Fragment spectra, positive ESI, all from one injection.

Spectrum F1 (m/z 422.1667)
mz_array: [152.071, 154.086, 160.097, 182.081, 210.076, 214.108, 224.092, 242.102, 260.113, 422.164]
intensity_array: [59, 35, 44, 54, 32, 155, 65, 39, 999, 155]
ion: ["C8H10NO2+", null, "C7H14NO3+", "C9H12NO3+", null, "C10H16NO4+", "C11H14NO4+ loss of C6H14O7", null, "C11H18NO6+ loss of C6H10O5", "precursor"]
ID: Likely formula C17H27NO11 ([M+H]+, ion C17H28NO11+). Elutes at 60 s.

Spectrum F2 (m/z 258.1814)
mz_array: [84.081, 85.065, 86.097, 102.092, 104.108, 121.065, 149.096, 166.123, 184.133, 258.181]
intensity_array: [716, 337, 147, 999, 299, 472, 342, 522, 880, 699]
ion: ["C5H10N+ loss of C7H14N2O3", "C5H9O+ loss of C7H15N3O2", "C5H12N+ loss of C7H12N2O3", "C5H12NO+ loss of C7H12N2O2", "C5H14NO+ loss of C7H10N2O2", "C8H9O+ loss of C4H15N3O2", "C10H13O+ loss of C2H11N3O2", "C10H16NO+ loss of C2H8N2O2", "C10H18NO2+ loss of C2H6N2O", "precursor"]
ID: Formula only (level 4): C12H23N3O3, [M+H]+. Elutes at 57 s.

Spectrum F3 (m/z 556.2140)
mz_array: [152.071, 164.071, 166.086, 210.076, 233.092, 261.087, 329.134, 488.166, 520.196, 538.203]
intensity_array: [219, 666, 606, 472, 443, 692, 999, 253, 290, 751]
ion: [null, "C9H10NO2+", null, null, "C12H13N2O3+", null, null, null, "C26H27FN7O2S+ loss of 2 H2O", "C26H29FN7O3S+ loss of H2O"]
ID: Formula C26H30FN7O4S ([M+H]+), rings plus double bonds: 15. No structure assigned. Elutes at 70 s.

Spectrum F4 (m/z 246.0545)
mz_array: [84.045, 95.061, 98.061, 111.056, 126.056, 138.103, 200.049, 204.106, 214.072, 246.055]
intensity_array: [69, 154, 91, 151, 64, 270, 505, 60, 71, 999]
ion: ["C4H6NO+ loss of C4H6N2O3S", "C5H7N2+ loss of C3H5NO4S", "C5H8NO+ loss of C3H4N2O3S", "C5H7N2O+ loss of C3H5NO3S", "C6H8NO2+ loss of C2H4N2O2S", "C7H12N3+ loss of CO4S", "C7H10N3O2S+ loss of CH2O2", null, null, "precursor"]
ID: Best ion formula, uncertain: C8H12N3O4S+. Elutes at 79 s.

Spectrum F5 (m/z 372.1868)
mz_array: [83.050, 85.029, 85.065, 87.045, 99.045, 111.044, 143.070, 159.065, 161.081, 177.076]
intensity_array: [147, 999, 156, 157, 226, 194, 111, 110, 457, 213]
ion: ["C5H7O+", "C4H5O2+", "C5H9O+", "C4H7O2+", "C5H7O2+", "C6H7O2+", "C7H11O3+", "C7H11O4+", "C7H13O4+", "C7H13O5+ loss of C7H17NO5"]
ID: Likely formula C14H26O10 ([M+NH4]+, ion C14H30NO10+). Likely class: Organooxygen compounds. Elutes at 54 s.

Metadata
Source given for the study: environmental samples
Acquired on: Q Exactive
Preparation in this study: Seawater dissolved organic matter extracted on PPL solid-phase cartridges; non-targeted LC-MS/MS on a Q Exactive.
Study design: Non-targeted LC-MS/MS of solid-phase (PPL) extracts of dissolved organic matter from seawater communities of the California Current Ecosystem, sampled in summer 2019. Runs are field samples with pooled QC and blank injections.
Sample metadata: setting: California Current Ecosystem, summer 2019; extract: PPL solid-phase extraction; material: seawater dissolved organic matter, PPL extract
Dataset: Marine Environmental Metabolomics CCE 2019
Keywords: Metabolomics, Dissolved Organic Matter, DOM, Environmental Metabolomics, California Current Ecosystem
